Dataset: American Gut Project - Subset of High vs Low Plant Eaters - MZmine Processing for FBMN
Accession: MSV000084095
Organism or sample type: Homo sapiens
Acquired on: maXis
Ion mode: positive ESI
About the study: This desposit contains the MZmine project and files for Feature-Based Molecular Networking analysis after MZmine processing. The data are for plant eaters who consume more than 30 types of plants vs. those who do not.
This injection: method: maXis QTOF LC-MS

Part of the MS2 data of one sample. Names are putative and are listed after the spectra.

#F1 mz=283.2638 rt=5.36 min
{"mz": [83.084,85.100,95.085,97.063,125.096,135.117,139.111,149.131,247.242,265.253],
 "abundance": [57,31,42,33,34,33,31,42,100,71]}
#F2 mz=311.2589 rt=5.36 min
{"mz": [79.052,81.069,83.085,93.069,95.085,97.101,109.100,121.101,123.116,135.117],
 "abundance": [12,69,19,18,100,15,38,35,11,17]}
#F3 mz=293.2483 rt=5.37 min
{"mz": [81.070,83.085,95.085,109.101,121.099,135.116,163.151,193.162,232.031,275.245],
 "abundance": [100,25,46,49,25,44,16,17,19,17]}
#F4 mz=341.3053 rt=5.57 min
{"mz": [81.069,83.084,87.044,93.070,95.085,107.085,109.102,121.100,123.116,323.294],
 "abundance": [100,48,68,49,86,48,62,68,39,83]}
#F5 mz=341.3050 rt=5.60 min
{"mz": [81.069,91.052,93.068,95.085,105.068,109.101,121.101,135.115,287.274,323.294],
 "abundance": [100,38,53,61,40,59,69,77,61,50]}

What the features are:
F1 (283.2638): Composition C18H35O2+; not identified further.
Assigned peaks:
  83.084 C6H11+
  85.100 C6H13+
  95.085 C7H11+
  97.063 C6H9O+
  125.096 C8H13O+
  135.117 C10H15+
  139.111 C9H15O+
  149.131 C11H17+
  247.242 C18H31+
F2 (311.2589): Composition C19H35O3+; not identified further. Class: Fatty Acyls.
Assigned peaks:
  81.069 C6H9+
  83.085 C6H11+
  93.069 C7H9+
  95.085 C7H11+
  97.101 C7H13+
  109.100 C8H13+
  121.101 C9H13+
  123.116 C9H15+
  135.117 C10H15+
F3 (293.2483): Composition C19H33O2+; not identified further.
Assigned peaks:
  81.070 C6H9+
  83.085 C6H11+
  95.085 C7H11+
  109.101 C8H13+
  135.116 C10H15+
F4 (341.3053): Likely formula C21H40O3 ([M+H]+, ion C21H41O3+).
Ranked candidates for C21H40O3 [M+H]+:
  henicosa-12,15-diene-1,2,4-triol, CCCCCC=CCC=CCCCCCCCC(O)CC(O)CO: 0.27
  henicosa-12,15-diene-1,2,3-triol, CCCCCC=CCC=CCCCCCCCCC(O)C(O)CO: 0.05
  something else: 0.68
Assigned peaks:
  81.069 C6H9+
  83.084 C6H11+
  87.044 C4H7O2+
  93.070 C7H9+
  95.085 C7H11+
  107.085 C8H11+
  121.100 C9H13+
  123.116 C9H15+
  323.294 C21H39O2+
F5 (341.3050): Likely formula C21H40O3 ([M+H]+, ion C21H41O3+).
Ranked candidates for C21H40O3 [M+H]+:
  henicosa-12,15-diene-1,2,4-triol, CCCCCC=CCC=CCCCCCCCC(O)CC(O)CO: 0.27
  henicosa-12,15-diene-1,2,3-triol, CCCCCC=CCC=CCCCCCCCCC(O)C(O)CO: 0.05
  something else: 0.68
Assigned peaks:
  81.069 C6H9+
  95.085 C7H11+
  105.068 C8H9+
  109.101 C8H13+
  121.101 C9H13+
  135.115 C10H15+
  323.294 C21H39O2+
